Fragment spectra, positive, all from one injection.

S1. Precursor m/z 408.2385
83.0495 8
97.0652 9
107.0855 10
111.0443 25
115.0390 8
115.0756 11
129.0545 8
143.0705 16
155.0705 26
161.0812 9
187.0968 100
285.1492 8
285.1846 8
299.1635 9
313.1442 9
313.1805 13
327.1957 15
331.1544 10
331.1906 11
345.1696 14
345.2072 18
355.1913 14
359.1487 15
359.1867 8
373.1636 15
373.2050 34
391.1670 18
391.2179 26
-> Ion C22H34NO6+, likely [M+NH4]+ of C22H30O6; structure open. (p = 0.97). Eluted at 8.4 min.
Assigned peaks: 359.1867 C21H27O5+ (CH7NO lost); 355.1913 C22H27O4+ (2 H2O + NH3 lost); 345.2072 C21H29O4+ (CH5NO2 lost); 345.1696 C20H25O5+ (C2H9NO lost); 331.1906 C20H27O4+ (C2H7NO2 lost); 331.1544 C19H23O5+ (C3H11NO lost); 327.1957 C21H27O3+ (CH7NO3 lost); 313.1805 C20H25O3+ (C2H9NO3 lost); 313.1442 C19H21O4+ (C3H13NO2 lost); 285.1846 C19H25O2+ (C3H9NO4 lost); 187.0968 C9H15O4+; 161.0812 C7H13O4+; 155.0705 C8H11O3+; 143.0705 C7H11O3+; 129.0545 C6H9O3+; 115.0756 C6H11O2+; 115.0390 C5H7O3+; 111.0443 C6H7O2+; 107.0855 C8H11+; 97.0652 C6H9O+; 83.0495 C5H7O+

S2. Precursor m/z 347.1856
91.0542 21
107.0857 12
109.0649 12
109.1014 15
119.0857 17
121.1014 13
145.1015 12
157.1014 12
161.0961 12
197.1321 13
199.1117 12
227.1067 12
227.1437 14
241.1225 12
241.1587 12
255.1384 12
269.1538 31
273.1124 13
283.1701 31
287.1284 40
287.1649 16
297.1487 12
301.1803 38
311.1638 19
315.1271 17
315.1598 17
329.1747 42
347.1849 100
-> The ion is C20H27O5+. (p = 0.99). Eluted at 8.7 min.
Assigned peaks: 347.1849 C20H27O5+ (precursor); 329.1747 C20H25O4+ (H2O lost); 315.1598 C19H23O4+ (CH4O lost); 311.1638 C20H23O3+ (2 H2O lost); 301.1803 C19H25O3+ (CH2O2 lost); 297.1487 C19H21O3+ (CH6O2 lost); 287.1649 C18H23O3+ (C2H4O2 lost); 287.1284 C17H19O4+ (C3H8O lost); 283.1701 C19H23O2+ (CH2O2 + H2O lost); 273.1124 C16H17O4+ (C4H10O lost); 269.1538 C18H21O2+ (C2H6O3 lost); 255.1384 C17H19O2+ (C3H8O3 lost); 241.1587 C17H21O+ (C3H6O4 lost); 241.1225 C16H17O2+ (C4H10O3 lost); 227.1437 C16H19O+ (C4H8O4 lost); 227.1067 C15H15O2+ (C5H12O3 lost); 199.1117 C14H15O+ (C6H12O4 lost); 197.1321 C15H17+ (C5H10O5 lost); 161.0961 C11H13O+ (C9H14O4 lost); 157.1014 C12H13+ (C8H14O5 lost); 145.1015 C11H13+; 121.1014 C9H13+; 119.0857 C9H11+; 109.1014 C8H13+; 109.0649 C7H9O+; 107.0857 C8H11+; 91.0542 C7H7+

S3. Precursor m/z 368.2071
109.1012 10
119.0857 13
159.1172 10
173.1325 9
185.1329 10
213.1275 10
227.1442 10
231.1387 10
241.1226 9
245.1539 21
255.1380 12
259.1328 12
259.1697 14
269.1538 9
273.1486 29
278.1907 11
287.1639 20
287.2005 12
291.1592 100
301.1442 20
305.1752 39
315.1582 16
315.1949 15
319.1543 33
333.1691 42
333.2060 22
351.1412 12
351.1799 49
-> Ion C19H30NO6+, likely [M+NH4]+ of C19H26O6; structure open. (p = 0.96). Eluted at 8.5 min.
Assigned peaks: 351.1799 C19H27O6+ (NH3 lost); 333.1691 C19H25O5+ (H2O + NH3 lost); 319.1543 C18H23O5+ (CH7NO lost); 305.1752 C18H25O4+ (CH5NO2 lost); 301.1442 C18H21O4+ (CH9NO2 lost); 291.1592 C17H23O4+ (C2H7NO2 lost); 287.1639 C18H23O3+ (CH7NO3 lost); 273.1486 C17H21O3+ (C2H9NO3 lost); 269.1538 C18H21O2+ (CH9NO4 lost); 259.1697 C17H23O2+ (C2H7NO4 lost); 259.1328 C16H19O3+ (C3H11NO3 lost); 255.1380 C17H19O2+ (C2H11NO4 lost); 245.1539 C16H21O2+ (C3H9NO4 lost); 241.1226 C16H17O2+ (C3H13NO4 lost); 231.1387 C15H19O2+ (C4H11NO4 lost); 227.1442 C16H19O+ (C3H11NO5 lost); 185.1329 C14H17+ (C5H13NO6 lost); 173.1325 C13H17+ (C6H13NO6 lost); 159.1172 C12H15+; 119.0857 C9H11+; 109.1012 C8H13+

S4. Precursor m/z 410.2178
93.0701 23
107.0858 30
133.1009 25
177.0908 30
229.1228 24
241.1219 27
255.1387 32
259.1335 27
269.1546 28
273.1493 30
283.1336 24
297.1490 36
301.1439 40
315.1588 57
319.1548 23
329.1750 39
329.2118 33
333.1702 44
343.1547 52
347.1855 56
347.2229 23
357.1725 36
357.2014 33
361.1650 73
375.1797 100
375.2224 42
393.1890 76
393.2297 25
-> Ion C21H32NO7+, likely [M+NH4]+ of C21H28O7; structure open. (p = 0.94). Eluted at 8.4 min.
Assigned peaks: 375.1797 C21H27O6+ (H2O + NH3 lost); 361.1650 C20H25O6+ (CH7NO lost); 347.1855 C20H27O5+ (CH5NO2 lost); 343.1547 C20H23O5+ (CH9NO2 lost); 333.1702 C19H25O5+ (C2H7NO2 lost); 329.1750 C20H25O4+ (CH7NO3 lost); 319.1548 C18H23O5+ (C3H9NO2 lost); 315.1588 C19H23O4+ (C2H9NO3 lost); 301.1439 C18H21O4+ (C3H11NO3 lost); 297.1490 C19H21O3+ (C2H11NO4 lost); 283.1336 C18H19O3+ (C3H13NO4 lost); 273.1493 C17H21O3+ (C4H11NO4 lost); 269.1546 C18H21O2+ (C3H11NO5 lost); 259.1335 C16H19O3+ (C5H13NO4 lost); 229.1228 C15H17O2+ (C6H15NO5 lost); 177.0908 C11H13O2+; 133.1009 C10H13+; 107.0858 C8H11+; 93.0701 C7H9+

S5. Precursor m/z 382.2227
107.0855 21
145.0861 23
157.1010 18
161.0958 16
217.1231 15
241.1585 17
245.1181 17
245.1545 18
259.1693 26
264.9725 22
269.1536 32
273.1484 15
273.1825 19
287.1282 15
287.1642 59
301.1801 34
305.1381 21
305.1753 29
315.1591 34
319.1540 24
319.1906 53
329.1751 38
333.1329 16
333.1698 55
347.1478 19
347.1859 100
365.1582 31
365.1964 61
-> Ion C20H32NO6+, likely [M+NH4]+ of C20H28O6; structure open. (p = 0.98). Eluted at 8.6 min.
Assigned peaks: 365.1964 C20H29O6+ (NH3 lost); 347.1859 C20H27O5+ (H2O + NH3 lost); 333.1698 C19H25O5+ (CH7NO lost); 329.1751 C20H25O4+ (2 H2O + NH3 lost); 319.1906 C19H27O4+ (CH5NO2 lost); 319.1540 C18H23O5+ (C2H9NO lost); 315.1591 C19H23O4+ (CH9NO2 lost); 305.1753 C18H25O4+ (C2H7NO2 lost); 305.1381 C17H21O5+ (C3H11NO lost); 301.1801 C19H25O3+ (CH7NO3 lost); 287.1642 C18H23O3+ (C2H9NO3 lost); 287.1282 C17H19O4+ (C3H13NO2 lost); 273.1484 C17H21O3+ (C3H11NO3 lost); 269.1536 C18H21O2+ (C2H11NO4 lost); 259.1693 C17H23O2+ (C3H9NO4 lost); 245.1545 C16H21O2+ (C4H11NO4 lost); 241.1585 C17H21O+ (C3H11NO5 lost); 217.1231 C14H17O2+ (C6H15NO4 lost); 161.0958 C11H13O+; 157.1010 C12H13+; 145.0861 C7H13O3+; 107.0855 C8H11+

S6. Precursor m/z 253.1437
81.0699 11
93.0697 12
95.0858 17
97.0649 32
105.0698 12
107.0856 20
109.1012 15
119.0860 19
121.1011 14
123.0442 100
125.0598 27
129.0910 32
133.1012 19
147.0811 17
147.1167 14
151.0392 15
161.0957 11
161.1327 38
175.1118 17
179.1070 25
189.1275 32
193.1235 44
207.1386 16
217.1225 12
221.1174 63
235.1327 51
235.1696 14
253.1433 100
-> Ion C14H21O4+, likely [M+H]+ of C14H20O4; structure open. (p = 0.78). Eluted at 8.5 min.
Assigned peaks: 253.1433 C14H21O4+ (precursor); 235.1327 C14H19O3+ (H2O lost); 221.1174 C13H17O3+ (CH4O lost); 217.1225 C14H17O2+ (2 H2O lost); 207.1386 C13H19O2+ (CH2O2 lost); 193.1235 C12H17O2+ (C2H4O2 lost); 189.1275 C13H17O+ (CH2O2 + H2O lost); 179.1070 C11H15O2+ (C3H6O2 lost); 175.1118 C12H15O+ (C2H6O3 lost); 161.1327 C12H17+ (C2H4O4 lost); 161.0957 C11H13O+ (C3H8O3 lost); 151.0392 C8H7O3+ (C6H14O lost); 147.1167 C11H15+ (C3H6O4 lost); 147.0811 C10H11O+ (C4H10O3 lost); 133.1012 C10H13+ (C4H8O4 lost); 129.0910 C7H13O2+ (C7H8O2 lost); 125.0598 C7H9O2+ (C7H12O2 lost); 123.0442 C7H7O2+ (C7H14O2 lost); 121.1011 C9H13+ (C5H8O4 lost); 119.0860 C9H11+ (C5H10O4 lost); 109.1012 C8H13+ (C6H8O4 lost); 107.0856 C8H11+ (C6H10O4 lost); 105.0698 C8H9+ (C6H12O4 lost); 97.0649 C6H9O+ (C8H12O3 lost); 95.0858 C7H11+ (C7H10O4 lost); 93.0697 C7H9+ (C7H12O4 lost); 81.0699 C6H9+ (C8H12O4 lost)

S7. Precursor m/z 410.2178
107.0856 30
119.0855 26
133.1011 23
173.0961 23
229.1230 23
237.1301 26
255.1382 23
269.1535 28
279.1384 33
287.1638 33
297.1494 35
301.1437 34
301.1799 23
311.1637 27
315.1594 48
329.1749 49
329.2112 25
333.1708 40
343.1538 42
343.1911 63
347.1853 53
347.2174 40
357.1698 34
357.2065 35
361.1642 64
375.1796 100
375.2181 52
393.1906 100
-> Ion C21H32NO7+, likely [M+NH4]+ of C21H28O7; structure open. (p = 0.95). Eluted at 8.5 min.
Assigned peaks: 393.1906 C21H29O7+ (NH3 lost); 361.1642 C20H25O6+ (CH7NO lost); 357.1698 C21H25O5+ (2 H2O + NH3 lost); 347.1853 C20H27O5+ (CH5NO2 lost); 343.1538 C20H23O5+ (CH9NO2 lost); 333.1708 C19H25O5+ (C2H7NO2 lost); 329.1749 C20H25O4+ (CH7NO3 lost); 315.1594 C19H23O4+ (C2H9NO3 lost); 311.1637 C20H23O3+ (CH9NO4 lost); 301.1799 C19H25O3+ (C2H7NO4 lost); 301.1437 C18H21O4+ (C3H11NO3 lost); 297.1494 C19H21O3+ (C2H11NO4 lost); 287.1638 C18H23O3+ (C3H9NO4 lost); 279.1384 C19H19O2+ (C2H13NO5 lost); 269.1535 C18H21O2+ (C3H11NO5 lost); 229.1230 C15H17O2+ (C6H15NO5 lost); 173.0961 C12H13O+; 133.1011 C10H13+; 119.0855 C9H11+; 107.0856 C8H11+

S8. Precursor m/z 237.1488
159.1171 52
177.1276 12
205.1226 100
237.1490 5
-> The ion is C14H21O3+. (p = 1.00). Eluted at 8.7 min.
Assigned peaks: 237.1490 C14H21O3+ (precursor); 205.1226 C13H17O2+ (CH4O lost); 177.1276 C12H17O+ (C2H4O2 lost); 159.1171 C12H15+ (C2H6O3 lost)

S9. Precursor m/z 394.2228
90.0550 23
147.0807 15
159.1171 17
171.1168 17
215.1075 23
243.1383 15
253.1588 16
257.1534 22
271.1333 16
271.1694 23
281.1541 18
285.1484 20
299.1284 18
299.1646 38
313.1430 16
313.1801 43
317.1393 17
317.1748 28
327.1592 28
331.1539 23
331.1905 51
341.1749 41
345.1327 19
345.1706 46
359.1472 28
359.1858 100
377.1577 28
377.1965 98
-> The ion is C21H32NO6+. (p = 1.00). Eluted at 8.4 min.
Assigned peaks: 377.1965 C21H29O6+ (NH3 lost); 359.1858 C21H27O5+ (H2O + NH3 lost); 345.1706 C20H25O5+ (CH7NO lost); 341.1749 C21H25O4+ (2 H2O + NH3 lost); 331.1905 C20H27O4+ (CH5NO2 lost); 331.1539 C19H23O5+ (C2H9NO lost); 327.1592 C20H23O4+ (CH9NO2 lost); 317.1748 C19H25O4+ (C2H7NO2 lost); 317.1393 C18H21O5+ (C3H11NO lost); 313.1801 C20H25O3+ (CH7NO3 lost); 313.1430 C19H21O4+ (C2H11NO2 lost); 299.1646 C19H23O3+ (C2H9NO3 lost); 299.1284 C18H19O4+ (C3H13NO2 lost); 285.1484 C18H21O3+ (C3H11NO3 lost); 281.1541 C19H21O2+ (C2H11NO4 lost); 271.1694 C18H23O2+ (C3H9NO4 lost); 257.1534 C17H21O2+ (C4H11NO4 lost); 253.1588 C18H21O+ (C3H11NO5 lost); 243.1383 C16H19O2+ (C5H13NO4 lost); 215.1075 C14H15O2+ (C7H17NO4 lost); 171.1168 C13H15+; 159.1171 C12H15+; 147.0807 C10H11O+

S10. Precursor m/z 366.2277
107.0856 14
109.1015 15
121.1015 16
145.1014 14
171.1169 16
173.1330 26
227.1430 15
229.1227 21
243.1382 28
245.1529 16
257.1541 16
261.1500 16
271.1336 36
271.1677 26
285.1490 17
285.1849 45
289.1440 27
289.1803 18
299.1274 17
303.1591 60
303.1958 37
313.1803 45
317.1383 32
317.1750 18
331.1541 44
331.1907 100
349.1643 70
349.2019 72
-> Ion C20H32NO5+, likely [M+NH4]+ of C20H28O5; structure open. (p = 0.96). Eluted at 8.6 min.
Assigned peaks: 349.2019 C20H29O5+ (NH3 lost); 331.1907 C20H27O4+ (H2O + NH3 lost); 317.1750 C19H25O4+ (CH7NO lost); 313.1803 C20H25O3+ (2 H2O + NH3 lost); 303.1958 C19H27O3+ (CH5NO2 lost); 303.1591 C18H23O4+ (C2H9NO lost); 289.1803 C18H25O3+ (C2H7NO2 lost); 289.1440 C17H21O4+ (C3H11NO lost); 285.1849 C19H25O2+ (CH7NO3 lost); 285.1490 C18H21O3+ (C2H11NO2 lost); 271.1336 C17H19O3+ (C3H13NO2 lost); 257.1541 C17H21O2+ (C3H11NO3 lost); 173.1330 C13H17+ (C7H15NO5 lost); 171.1169 C13H15+ (C7H17NO5 lost); 145.1014 C11H13+; 121.1015 C9H13+; 109.1015 C8H13+; 107.0856 C8H11+

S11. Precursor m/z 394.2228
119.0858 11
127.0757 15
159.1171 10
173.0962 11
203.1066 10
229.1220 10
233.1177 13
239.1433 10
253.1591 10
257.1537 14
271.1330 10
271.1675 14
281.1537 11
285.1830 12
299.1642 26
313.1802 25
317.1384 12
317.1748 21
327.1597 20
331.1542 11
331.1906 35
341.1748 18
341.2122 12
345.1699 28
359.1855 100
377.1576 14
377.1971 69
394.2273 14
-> Ion C21H32NO6+, likely [M+NH4]+ of C21H28O6; structure open. (p = 0.96). Eluted at 8.5 min.
Assigned peaks: 394.2273 C21H32NO6+ (precursor); 377.1971 C21H29O6+ (NH3 lost); 359.1855 C21H27O5+ (H2O + NH3 lost); 345.1699 C20H25O5+ (CH7NO lost); 341.1748 C21H25O4+ (2 H2O + NH3 lost); 331.1906 C20H27O4+ (CH5NO2 lost); 331.1542 C19H23O5+ (C2H9NO lost); 327.1597 C20H23O4+ (CH9NO2 lost); 317.1748 C19H25O4+ (C2H7NO2 lost); 317.1384 C18H21O5+ (C3H11NO lost); 313.1802 C20H25O3+ (CH7NO3 lost); 299.1642 C19H23O3+ (C2H9NO3 lost); 281.1537 C19H21O2+ (C2H11NO4 lost); 257.1537 C17H21O2+ (C4H11NO4 lost); 253.1591 C18H21O+ (C3H11NO5 lost); 233.1177 C14H17O3+ (C7H15NO3 lost); 229.1220 C15H17O2+ (C6H15NO4 lost); 203.1066 C13H15O2+ (C8H17NO4 lost); 173.0962 C12H13O+; 159.1171 C12H15+; 127.0757 C7H11O2+; 119.0858 C9H11+

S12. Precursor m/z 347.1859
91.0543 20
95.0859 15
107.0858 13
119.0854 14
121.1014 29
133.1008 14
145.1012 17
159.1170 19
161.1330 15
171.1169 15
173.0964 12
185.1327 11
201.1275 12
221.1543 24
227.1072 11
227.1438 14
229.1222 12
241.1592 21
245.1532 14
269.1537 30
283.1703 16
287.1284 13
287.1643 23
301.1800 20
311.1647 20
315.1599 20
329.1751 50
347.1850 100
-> The ion is C20H27O5+. (p = 1.00). Eluted at 8.5 min.
Assigned peaks: 347.1850 C20H27O5+ (precursor); 329.1751 C20H25O4+ (H2O lost); 315.1599 C19H23O4+ (CH4O lost); 311.1647 C20H23O3+ (2 H2O lost); 301.1800 C19H25O3+ (CH2O2 lost); 287.1643 C18H23O3+ (C2H4O2 lost); 287.1284 C17H19O4+ (C3H8O lost); 283.1703 C19H23O2+ (CH2O2 + H2O lost); 269.1537 C18H21O2+ (C2H6O3 lost); 245.1532 C16H21O2+ (C4H6O3 lost); 241.1592 C17H21O+ (C3H6O4 lost); 229.1222 C15H17O2+ (C5H10O3 lost); 227.1438 C16H19O+ (C4H8O4 lost); 227.1072 C15H15O2+ (C5H12O3 lost); 221.1543 C14H21O2+ (C6H6O3 lost); 201.1275 C14H17O+ (C6H10O4 lost); 185.1327 C14H17+ (C6H10O5 lost); 173.0964 C12H13O+ (C8H14O4 lost); 171.1169 C13H15+ (C7H12O5 lost); 161.1330 C12H17+ (C8H10O5 lost); 159.1170 C12H15+ (C8H12O5 lost); 145.1012 C11H13+; 133.1008 C10H13+; 121.1014 C9H13+; 119.0854 C9H11+; 107.0858 C8H11+; 95.0859 C7H11+; 91.0543 C7H7+

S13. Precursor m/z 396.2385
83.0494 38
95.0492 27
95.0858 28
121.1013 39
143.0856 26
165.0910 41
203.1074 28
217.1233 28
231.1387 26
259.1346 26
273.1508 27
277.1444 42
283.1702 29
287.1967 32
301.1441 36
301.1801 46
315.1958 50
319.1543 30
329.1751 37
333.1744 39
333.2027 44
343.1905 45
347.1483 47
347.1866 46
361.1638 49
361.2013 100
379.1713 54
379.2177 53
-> Ion C21H34NO6+, likely [M+NH4]+ of C21H30O6; structure open. (p = 0.94). Eluted at 8.6 min.
Assigned peaks: 361.2013 C21H29O5+ (H2O + NH3 lost); 347.1866 C20H27O5+ (CH7NO lost); 343.1905 C21H27O4+ (2 H2O + NH3 lost); 329.1751 C20H25O4+ (CH9NO2 lost); 319.1543 C18H23O5+ (C3H11NO lost); 315.1958 C20H27O3+ (CH7NO3 lost); 301.1801 C19H25O3+ (C2H9NO3 lost); 301.1441 C18H21O4+ (C3H13NO2 lost); 283.1702 C19H23O2+ (C2H11NO4 lost); 277.1444 C16H21O4+ (C5H13NO2 lost); 231.1387 C15H19O2+ (C6H15NO4 lost); 217.1233 C14H17O2+ (C7H17NO4 lost); 203.1074 C13H15O2+ (C8H19NO4 lost); 165.0910 C10H13O2+; 143.0856 C11H11+; 121.1013 C9H13+; 95.0858 C7H11+; 95.0492 C6H7O+; 83.0494 C5H7O+

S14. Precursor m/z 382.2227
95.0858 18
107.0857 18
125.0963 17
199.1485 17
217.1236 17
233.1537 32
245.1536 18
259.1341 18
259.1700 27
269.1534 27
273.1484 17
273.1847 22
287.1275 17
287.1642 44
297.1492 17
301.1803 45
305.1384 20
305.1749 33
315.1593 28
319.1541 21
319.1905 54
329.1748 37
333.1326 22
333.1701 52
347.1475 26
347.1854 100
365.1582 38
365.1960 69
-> Ion C20H32NO6+, likely [M+NH4]+ of C20H28O6; structure open. (p = 0.97). Eluted at 8.5 min.
Assigned peaks: 365.1960 C20H29O6+ (NH3 lost); 347.1854 C20H27O5+ (H2O + NH3 lost); 333.1701 C19H25O5+ (CH7NO lost); 329.1748 C20H25O4+ (2 H2O + NH3 lost); 319.1905 C19H27O4+ (CH5NO2 lost); 319.1541 C18H23O5+ (C2H9NO lost); 315.1593 C19H23O4+ (CH9NO2 lost); 305.1749 C18H25O4+ (C2H7NO2 lost); 305.1384 C17H21O5+ (C3H11NO lost); 301.1803 C19H25O3+ (CH7NO3 lost); 297.1492 C19H21O3+ (CH11NO3 lost); 287.1642 C18H23O3+ (C2H9NO3 lost); 287.1275 C17H19O4+ (C3H13NO2 lost); 273.1847 C18H25O2+ (C2H7NO4 lost); 273.1484 C17H21O3+ (C3H11NO3 lost); 269.1534 C18H21O2+ (C2H11NO4 lost); 259.1700 C17H23O2+ (C3H9NO4 lost); 245.1536 C16H21O2+ (C4H11NO4 lost); 233.1537 C15H21O2+ (C5H11NO4 lost); 217.1236 C14H17O2+ (C6H15NO4 lost); 199.1485 C15H19+ (C5H13NO6 lost); 125.0963 C8H13O+; 107.0857 C8H11+; 95.0858 C7H11+

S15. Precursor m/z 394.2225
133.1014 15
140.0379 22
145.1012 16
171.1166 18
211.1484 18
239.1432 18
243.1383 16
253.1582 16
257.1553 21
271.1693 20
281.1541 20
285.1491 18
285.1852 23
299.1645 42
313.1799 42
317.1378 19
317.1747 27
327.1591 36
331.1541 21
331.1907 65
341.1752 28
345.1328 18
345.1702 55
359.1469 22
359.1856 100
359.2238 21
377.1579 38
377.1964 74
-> Ion C21H32NO6+, likely [M+NH4]+ of C21H28O6; structure open. (p = 0.97). Eluted at 8.6 min.
Assigned peaks: 377.1964 C21H29O6+ (NH3 lost); 359.1856 C21H27O5+ (H2O + NH3 lost); 345.1702 C20H25O5+ (CH7NO lost); 341.1752 C21H25O4+ (2 H2O + NH3 lost); 331.1907 C20H27O4+ (CH5NO2 lost); 331.1541 C19H23O5+ (C2H9NO lost); 327.1591 C20H23O4+ (CH9NO2 lost); 317.1747 C19H25O4+ (C2H7NO2 lost); 313.1799 C20H25O3+ (CH7NO3 lost); 299.1645 C19H23O3+ (C2H9NO3 lost); 285.1852 C19H25O2+ (C2H7NO4 lost); 285.1491 C18H21O3+ (C3H11NO3 lost); 281.1541 C19H21O2+ (C2H11NO4 lost); 271.1693 C18H23O2+ (C3H9NO4 lost); 253.1582 C18H21O+ (C3H11NO5 lost); 243.1383 C16H19O2+ (C5H13NO4 lost); 211.1484 C16H19+ (C5H13NO6 lost); 171.1166 C13H15+; 145.1012 C11H13+; 133.1014 C10H13+

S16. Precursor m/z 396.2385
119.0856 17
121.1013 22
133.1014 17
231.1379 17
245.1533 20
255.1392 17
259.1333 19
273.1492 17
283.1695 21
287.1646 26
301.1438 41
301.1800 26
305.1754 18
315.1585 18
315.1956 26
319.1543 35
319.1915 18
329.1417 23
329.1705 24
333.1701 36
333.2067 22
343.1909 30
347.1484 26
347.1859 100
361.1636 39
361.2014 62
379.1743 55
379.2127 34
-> Ion C21H34NO6+, likely [M+NH4]+ of C21H30O6; structure open. (p = 0.96). Eluted at 8.5 min.
Assigned peaks: 379.2127 C21H31O6+ (NH3 lost); 361.2014 C21H29O5+ (H2O + NH3 lost); 347.1859 C20H27O5+ (CH7NO lost); 343.1909 C21H27O4+ (2 H2O + NH3 lost); 333.2067 C20H29O4+ (CH5NO2 lost); 333.1701 C19H25O5+ (C2H9NO lost); 319.1915 C19H27O4+ (C2H7NO2 lost); 319.1543 C18H23O5+ (C3H11NO lost); 315.1956 C20H27O3+ (CH7NO3 lost); 305.1754 C18H25O4+ (C3H9NO2 lost); 301.1800 C19H25O3+ (C2H9NO3 lost); 301.1438 C18H21O4+ (C3H13NO2 lost); 287.1646 C18H23O3+ (C3H11NO3 lost); 283.1695 C19H23O2+ (C2H11NO4 lost); 245.1533 C16H21O2+ (C5H13NO4 lost); 231.1379 C15H19O2+ (C6H15NO4 lost); 133.1014 C10H13+; 121.1013 C9H13+; 119.0856 C9H11+

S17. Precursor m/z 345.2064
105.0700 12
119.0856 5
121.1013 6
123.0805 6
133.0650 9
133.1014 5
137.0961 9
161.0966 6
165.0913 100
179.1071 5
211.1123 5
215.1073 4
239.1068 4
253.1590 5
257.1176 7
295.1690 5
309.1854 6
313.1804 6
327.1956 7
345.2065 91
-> The ion is C21H29O4+. (p = 1.00). Eluted at 8.8 min.
Assigned peaks: 345.2065 C21H29O4+ (precursor); 327.1956 C21H27O3+ (H2O lost); 313.1804 C20H25O3+ (CH4O lost); 309.1854 C21H25O2+ (2 H2O lost); 295.1690 C20H23O2+ (CH6O2 lost); 257.1176 C16H17O3+ (C5H12O lost); 253.1590 C18H21O+ (C3H8O3 lost); 215.1073 C14H15O2+ (C7H14O2 lost); 211.1123 C15H15O+ (C6H14O3 lost); 179.1071 C11H15O2+ (C10H14O2 lost); 165.0913 C10H13O2+ (C11H16O2 lost); 161.0966 C11H13O+ (C10H16O3 lost); 137.0961 C9H13O+; 133.1014 C10H13+; 133.0650 C9H9O+; 123.0805 C8H11O+; 121.1013 C9H13+; 119.0856 C9H11+; 105.0700 C8H9+

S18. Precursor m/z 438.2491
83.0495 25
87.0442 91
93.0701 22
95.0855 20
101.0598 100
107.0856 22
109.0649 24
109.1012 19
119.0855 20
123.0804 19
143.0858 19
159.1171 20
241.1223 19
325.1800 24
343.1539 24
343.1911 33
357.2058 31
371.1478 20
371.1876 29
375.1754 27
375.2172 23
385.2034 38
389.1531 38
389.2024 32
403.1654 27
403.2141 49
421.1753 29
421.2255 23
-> Ion C23H36NO7+, likely [M+NH4]+ of C23H32O7; structure open. (p = 0.95). Eluted at 8.6 min.
Assigned peaks: 375.2172 C22H31O5+ (CH5NO2 lost); 357.2058 C22H29O4+ (CH7NO3 lost); 343.1911 C21H27O4+ (C2H9NO3 lost); 343.1539 C20H23O5+ (C3H13NO2 lost); 325.1800 C21H25O3+ (C2H11NO4 lost); 159.1171 C12H15+; 143.0858 C11H11+; 123.0804 C8H11O+; 119.0855 C9H11+; 109.1012 C8H13+; 109.0649 C7H9O+; 107.0856 C8H11+; 101.0598 C5H9O2+; 95.0855 C7H11+; 93.0701 C7H9+; 87.0442 C4H7O2+; 83.0495 C5H7O+

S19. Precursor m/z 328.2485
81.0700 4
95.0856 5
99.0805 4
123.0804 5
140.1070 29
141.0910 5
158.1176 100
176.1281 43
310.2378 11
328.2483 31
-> [M+H]+ of C18H33NO4; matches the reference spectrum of CC(C)CC1NC(=O)CCCCCCCC(C)OC(=O)CC1O. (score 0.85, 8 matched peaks). Eluted at 8.8 min.
Assigned peaks: 328.2483 C18H34NO4+ (precursor); 310.2378 C18H32NO3+ (H2O lost); 176.1281 C8H18NO3+ (C10H16O lost); 158.1176 C8H16NO2+ (C10H18O2 lost); 140.1070 C8H14NO+ (C10H20O3 lost); 123.0804 C8H11O+

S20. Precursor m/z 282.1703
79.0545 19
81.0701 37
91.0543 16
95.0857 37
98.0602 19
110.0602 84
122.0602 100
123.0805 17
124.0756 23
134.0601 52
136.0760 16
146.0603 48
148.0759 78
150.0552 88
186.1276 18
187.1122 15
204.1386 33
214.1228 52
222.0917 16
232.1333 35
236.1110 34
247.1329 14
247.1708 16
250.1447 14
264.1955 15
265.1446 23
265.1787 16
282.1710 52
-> The ion is C15H24NO4+. (p = 1.00). Eluted at 8.4 min.
Assigned peaks: 282.1710 C15H24NO4+ (precursor); 265.1446 C15H21O4+ (NH3 lost); 250.1447 C14H20NO3+ (CH4O lost); 247.1329 C15H19O3+ (H2O + NH3 lost); 232.1333 C14H18NO2+ (CH6O2 lost); 214.1228 C14H16NO+ (CH8O3 lost); 204.1386 C13H18NO+ (C2H6O3 lost); 187.1122 C13H15O+ (C2H9NO3 lost); 186.1276 C13H16N+ (C2H8O4 lost); 150.0552 C8H8NO2+ (C7H16O2 lost); 148.0759 C9H10NO+ (C6H14O3 lost); 146.0603 C9H8NO+ (C6H16O3 lost); 136.0760 C8H10NO+ (C7H14O3 lost); 134.0601 C8H8NO+ (C7H16O3 lost); 124.0756 C7H10NO+ (C8H14O3 lost); 123.0805 C8H11O+ (C7H13NO3 lost); 122.0602 C7H8NO+ (C8H16O3 lost); 110.0602 C6H8NO+ (C9H16O3 lost); 98.0602 C5H8NO+ (C10H16O3 lost); 95.0857 C7H11+ (C8H13NO4 lost); 91.0543 C7H7+ (C8H17NO4 lost); 81.0701 C6H9+; 79.0545 C6H7+

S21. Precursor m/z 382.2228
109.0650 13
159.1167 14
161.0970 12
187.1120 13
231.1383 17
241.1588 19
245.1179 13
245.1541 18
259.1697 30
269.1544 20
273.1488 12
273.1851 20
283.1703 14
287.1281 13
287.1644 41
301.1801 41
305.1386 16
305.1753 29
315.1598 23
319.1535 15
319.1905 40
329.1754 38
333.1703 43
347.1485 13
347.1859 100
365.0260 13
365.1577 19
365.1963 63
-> Ion C20H32NO6+, likely [M+NH4]+ of C20H28O6; structure open. (p = 0.98). Eluted at 8.7 min.
Assigned peaks: 365.1963 C20H29O6+ (NH3 lost); 347.1859 C20H27O5+ (H2O + NH3 lost); 333.1703 C19H25O5+ (CH7NO lost); 329.1754 C20H25O4+ (2 H2O + NH3 lost); 319.1905 C19H27O4+ (CH5NO2 lost); 315.1598 C19H23O4+ (CH9NO2 lost); 305.1753 C18H25O4+ (C2H7NO2 lost); 305.1386 C17H21O5+ (C3H11NO lost); 301.1801 C19H25O3+ (CH7NO3 lost); 287.1644 C18H23O3+ (C2H9NO3 lost); 287.1281 C17H19O4+ (C3H13NO2 lost); 283.1703 C19H23O2+ (CH9NO4 lost); 273.1851 C18H25O2+ (C2H7NO4 lost); 273.1488 C17H21O3+ (C3H11NO3 lost); 269.1544 C18H21O2+ (C2H11NO4 lost); 259.1697 C17H23O2+ (C3H9NO4 lost); 245.1541 C16H21O2+ (C4H11NO4 lost); 241.1588 C17H21O+ (C3H11NO5 lost); 231.1383 C15H19O2+ (C5H13NO4 lost); 187.1120 C13H15O+ (C7H17NO5 lost); 161.0970 C11H13O+; 159.1167 C12H15+; 109.0650 C7H9O+

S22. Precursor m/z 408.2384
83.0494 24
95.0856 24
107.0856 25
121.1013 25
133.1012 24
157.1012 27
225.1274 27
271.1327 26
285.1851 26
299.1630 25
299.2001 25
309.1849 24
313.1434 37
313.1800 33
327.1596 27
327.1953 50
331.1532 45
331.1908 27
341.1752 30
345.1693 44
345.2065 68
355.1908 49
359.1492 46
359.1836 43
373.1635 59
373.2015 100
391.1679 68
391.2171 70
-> Ion C22H34NO6+, likely [M+NH4]+ of C22H30O6; structure open. (p = 0.93). Eluted at 8.6 min.
Assigned peaks: 373.2015 C22H29O5+ (H2O + NH3 lost); 355.1908 C22H27O4+ (2 H2O + NH3 lost); 345.2065 C21H29O4+ (CH5NO2 lost); 345.1693 C20H25O5+ (C2H9NO lost); 341.1752 C21H25O4+ (CH9NO2 lost); 331.1908 C20H27O4+ (C2H7NO2 lost); 327.1953 C21H27O3+ (CH7NO3 lost); 327.1596 C20H23O4+ (C2H11NO2 lost); 313.1800 C20H25O3+ (C2H9NO3 lost); 313.1434 C19H21O4+ (C3H13NO2 lost); 309.1849 C21H25O2+ (CH9NO4 lost); 299.2001 C20H27O2+ (C2H7NO4 lost); 285.1851 C19H25O2+ (C3H9NO4 lost); 157.1012 C12H13+; 133.1012 C10H13+; 121.1013 C9H13+; 107.0856 C8H11+; 95.0856 C7H11+; 83.0494 C5H7O+

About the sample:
Source given for the study: Ocean Environmental Samples
MS platform: Q Exactive
Run details: method: Q Exactive LC-MS
Project: 220420 PlumesBlooms EnvMetabOrbi
